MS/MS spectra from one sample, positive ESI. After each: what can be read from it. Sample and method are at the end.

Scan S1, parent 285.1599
  mz:84.0817 int:2 <C5H10N+>
  mz:85.1070 int:2
  mz:97.0629 int:3
  mz:105.0700 int:3 <C8H9+>
  mz:111.0914 int:2 <C6H11N2+>
  mz:120.0800 int:10 <C8H10N+>
  mz:121.0890 int:29 <C8H11N+•>
  mz:122.0988 int:3
  mz:124.1019 int:2
  mz:126.1297 int:3
  mz:128.0539 int:1
  mz:130.0920 int:2
  mz:135.0931 int:5
  mz:136.0997 int:14 <C8H12N2+•>
  mz:137.1071 int:9 <C8H13N2+>
  mz:138.1172 int:2
  mz:147.0664 int:3
  mz:147.0878 int:6
  mz:148.0989 int:24 <C9H12N2+•>
  mz:149.1067 int:5 <C9H13N2+>
  mz:153.0758 int:5
  mz:177.0567 int:2
  mz:177.0957 int:2
  mz:178.1619 int:1
  mz:194.1038 int:8
  mz:197.1276 int:2 <C10H17N2O2+ (loss of C7H4)>
  mz:203.0831 int:1
  mz:207.1028 int:2
  mz:219.0145 int:1
  mz:239.1568 int:4
  mz:240.0745 int:2
  mz:243.1310 int:2
  mz:263.0892 int:2
  mz:267.1803 int:2
  mz:283.2526 int:2
  mz:285.1607 int:100 <C17H21N2O2+ (precursor)>
-> Ion C17H21N2O2+, likely [M+H]+ of C17H20N2O2; structure open. Retention time: 2.8 min.
Structure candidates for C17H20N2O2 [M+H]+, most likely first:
  26% tropicamide, CCN(Cc1ccncc1)C(=O)C(CO)c1ccccc1
  5% 2-[3-(dimethylamino)anilino]-3-phenylpropanoic acid, CN(C)c1cccc(NC(Cc2ccccc2)C(=O)O)c1
  69% something else

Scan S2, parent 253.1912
  mz:81.0712 int:1
  mz:86.0974 int:1
  mz:96.0791 int:1
  mz:97.0771 int:2
  mz:98.0960 int:2 <C6H12N+>
  mz:107.0719 int:1
  mz:110.0945 int:1
  mz:111.0892 int:1
  mz:115.0794 int:1
  mz:120.0806 int:1
  mz:122.0963 int:24 <C8H12N+>
  mz:123.0922 int:11 <C7H11N2+>
  mz:124.1116 int:2 <C8H14N+>
  mz:125.1228 int:1
  mz:136.0990 int:1
  mz:137.1071 int:5 <C8H13N2+>
  mz:138.1152 int:5
  mz:139.1224 int:6 <C8H15N2+>
  mz:140.1087 int:1
  mz:150.1157 int:1
  mz:151.1222 int:1 <C9H15N2+>
  mz:153.1398 int:1
  mz:179.1540 int:1 <C11H19N2+ (loss of C3H6O2)>
  mz:180.1601 int:1
  mz:193.0850 int:1
  mz:197.1260 int:1
  mz:198.1469 int:1
  mz:207.1861 int:2 <C13H23N2+ (loss of CH2O2)>
  mz:208.1902 int:1
  mz:209.2007 int:2 <C13H25N2+ (loss of CO2)>
  mz:211.1442 int:1
  mz:225.1604 int:1 <C12H21N2O2+ (loss of C2H4)>
  mz:225.1925 int:2
  mz:236.1607 int:1
  mz:238.1676 int:4 <C13H22N2O2+•>
  mz:253.1907 int:100 <C14H25N2O2+ (precursor)>
-> Ion C14H25N2O2+, likely [M+H]+ of C14H24N2O2; structure open. Likely class: Carboxylic acids and derivatives. Retention time: 2.9 min.

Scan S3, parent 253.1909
  mz:82.0739 int:1
  mz:96.0805 int:1
  mz:97.0764 int:1 <C5H9N2+>
  mz:98.0957 int:2 <C6H12N+>
  mz:105.0695 int:1
  mz:107.0754 int:1
  mz:108.0814 int:1
  mz:111.0913 int:1
  mz:122.0964 int:25 <C8H12N+>
  mz:123.0922 int:14 <C7H11N2+>
  mz:124.1114 int:2 <C8H14N+>
  mz:125.1083 int:1
  mz:126.1276 int:1
  mz:136.0980 int:1
  mz:137.1060 int:6
  mz:138.1145 int:8
  mz:139.1234 int:8 <C8H15N2+>
  mz:140.1056 int:1
  mz:144.1021 int:1
  mz:151.1222 int:2 <C9H15N2+>
  mz:152.1428 int:1 <C10H18N+>
  mz:153.1372 int:2
  mz:167.1540 int:1
  mz:207.1841 int:2
  mz:209.2013 int:2 <C13H25N2+ (loss of CO2)>
  mz:225.1589 int:2 <C12H21N2O2+ (loss of C2H4)>
  mz:225.1938 int:1
  mz:226.1575 int:1
  mz:236.1641 int:1
  mz:238.1682 int:3 <C13H22N2O2+•>
  mz:239.1749 int:1
  mz:253.1904 int:100 <C14H25N2O2+ (precursor)>
-> Ion C14H25N2O2+, likely [M+H]+ of C14H24N2O2; structure open. Retention time: 2.9 min.

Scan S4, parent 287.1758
  mz:79.0578 int:1
  mz:81.0705 int:1 <C6H9+>
  mz:82.0716 int:1
  mz:91.0545 int:5 <C7H7+>
  mz:103.0560 int:1
  mz:104.0529 int:1
  mz:105.0701 int:2 <C8H9+>
  mz:107.0724 int:1
  mz:111.0926 int:2 <C6H11N2+>
  mz:117.0697 int:1 <C9H9+>
  mz:120.0816 int:2 <C8H10N+>
  mz:122.0964 int:29 <C8H12N+>
  mz:123.0920 int:19 <C7H11N2+>
  mz:124.0964 int:3
  mz:125.1059 int:2
  mz:131.0499 int:1 <C9H7O+>
  mz:132.1025 int:2 <C6H14NO2+>
  mz:137.1074 int:10 <C8H13N2+>
  mz:138.1147 int:18
  mz:139.1221 int:7 <C8H15N2+>
  mz:140.1098 int:1
  mz:151.1230 int:2 <C9H15N2+>
  mz:173.1105 int:1
  mz:181.0952 int:1
  mz:186.1211 int:1
  mz:186.1471 int:1
  mz:196.1174 int:1
  mz:199.1335 int:6
  mz:241.1721 int:2
  mz:243.1846 int:2 <C16H23N2+ (loss of CO2)>
  mz:245.1331 int:2
  mz:259.1465 int:2
  mz:259.1832 int:1
  mz:272.1521 int:5 <C16H20N2O2+•>
  mz:285.1652 int:2
  mz:287.1754 int:100 <C17H23N2O2+ (precursor)>
-> Ion C17H23N2O2+, likely [M+H]+ of C17H22N2O2; structure open. Retention time: 2.9 min.

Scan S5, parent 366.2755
  mz:86.0972 int:3
  mz:115.0757 int:2
  mz:117.0898 int:8
  mz:119.0847 int:2
  mz:120.0813 int:3
  mz:122.0968 int:15 <C8H12N+>
  mz:123.0922 int:16 <C7H11N2+>
  mz:124.1048 int:3
  mz:131.0497 int:2
  mz:135.1148 int:5
  mz:136.0747 int:2
  mz:136.0993 int:2
  mz:137.1069 int:77 <C8H13N2+>
  mz:138.1148 int:100
  mz:139.1178 int:16
  mz:151.1193 int:2
  mz:161.1094 int:3
  mz:161.1354 int:2
  mz:166.0912 int:2
  mz:199.1334 int:5 <C11H19O3+>
  mz:205.1667 int:5
  mz:207.1867 int:2
  mz:217.0878 int:3
  mz:218.0936 int:3
  mz:251.1762 int:3
  mz:278.1159 int:4
  mz:305.1424 int:3
  mz:319.1754 int:3
  mz:330.1649 int:3
  mz:347.1825 int:3
  mz:349.2492 int:3
  mz:355.1870 int:3
  mz:364.1894 int:3
  mz:364.2610 int:9
  mz:366.2734 int:30 <C20H36N3O3+ (precursor)>
-> Tentative composition C20H36N3O3+. Retention time: 2.9 min.

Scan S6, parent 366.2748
  mz:81.0701 int:3
  mz:84.0824 int:4
  mz:120.0797 int:3
  mz:121.0932 int:2
  mz:122.0966 int:22 <C8H12N+>
  mz:123.0921 int:14 <C7H11N2+>
  mz:124.0955 int:5
  mz:124.1117 int:4 <C8H14N+>
  mz:131.0757 int:2
  mz:136.1007 int:2
  mz:137.1076 int:84 <C8H13N2+>
  mz:138.1150 int:100
  mz:139.1116 int:6
  mz:164.1088 int:2
  mz:165.1445 int:2
  mz:175.1378 int:2
  mz:191.0618 int:3
  mz:194.1183 int:2
  mz:199.1334 int:7 <C11H19O3+>
  mz:205.1706 int:4 <C13H21N2+>
  mz:207.1856 int:3
  mz:210.1049 int:2
  mz:255.1081 int:3
  mz:297.1203 int:2
  mz:305.1650 int:2
  mz:346.1747 int:2
  mz:348.2078 int:2
  mz:349.2460 int:3
  mz:356.1967 int:2
  mz:364.2593 int:8
  mz:366.2748 int:26 <C20H36N3O3+ (precursor)>
-> Tentative composition C20H36N3O3+. Retention time: 2.9 min.

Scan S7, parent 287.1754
  mz:91.0543 int:3 <C7H7+>
  mz:98.0963 int:2 <C6H12N+>
  mz:103.0544 int:2 <C8H7+>
  mz:105.0703 int:1 <C8H9+>
  mz:107.0504 int:1
  mz:110.0972 int:1
  mz:111.0923 int:1 <C6H11N2+>
  mz:120.0817 int:1 <C8H10N+>
  mz:121.0811 int:1
  mz:122.0960 int:26 <C8H12N+>
  mz:123.0922 int:24 <C7H11N2+>
  mz:124.1077 int:3
  mz:125.1128 int:2
  mz:135.0916 int:1 <C8H11N2+>
  mz:137.1075 int:7 <C8H13N2+>
  mz:138.1150 int:12
  mz:139.1217 int:6
  mz:140.1069 int:2 <C8H14NO+>
  mz:143.0828 int:1
  mz:149.0576 int:1
  mz:157.0892 int:1
  mz:168.0909 int:2
  mz:172.1099 int:2
  mz:178.0828 int:1
  mz:187.1224 int:1
  mz:188.1211 int:1
  mz:195.1117 int:1
  mz:196.1180 int:1
  mz:199.1314 int:2
  mz:241.1690 int:2 <C16H21N2+ (loss of CH2O2)>
  mz:243.1855 int:2 <C16H23N2+ (loss of CO2)>
  mz:245.1264 int:1
  mz:259.1488 int:2
  mz:272.1521 int:4 <C16H20N2O2+•>
  mz:285.1660 int:1
  mz:287.1746 int:100 <C17H23N2O2+ (precursor)>
-> Ion C17H23N2O2+, likely [M+H]+ of C17H22N2O2; structure open. Retention time: 3.0 min.

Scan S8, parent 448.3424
  mz:89.0590 int:2
  mz:100.0768 int:3
  mz:128.0699 int:9 <C6H10NO2+>
  mz:129.0745 int:2
  mz:133.0855 int:4
  mz:137.1076 int:2
  mz:161.1325 int:4 <C12H17+>
  mz:215.1286 int:3
  mz:273.2218 int:3
  mz:412.3201 int:2
  mz:428.3157 int:8
  mz:429.3169 int:3
  mz:430.3320 int:100 <C27H44NO3+ (loss of H2O)>
  mz:431.3352 int:28
  mz:432.3382 int:3
  mz:445.2782 int:4
  mz:446.2788 int:5
  mz:448.3433 int:16 <C27H46NO4+ (precursor)>
-> The ion is C27H46NO4+. Likely class: Steroids and steroid derivatives. Retention time: 3.1 min.

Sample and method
Sample origin: Homo sapiens
MS platform: maXis
Sample metadata: method: maXis QTOF LC-MS
Study: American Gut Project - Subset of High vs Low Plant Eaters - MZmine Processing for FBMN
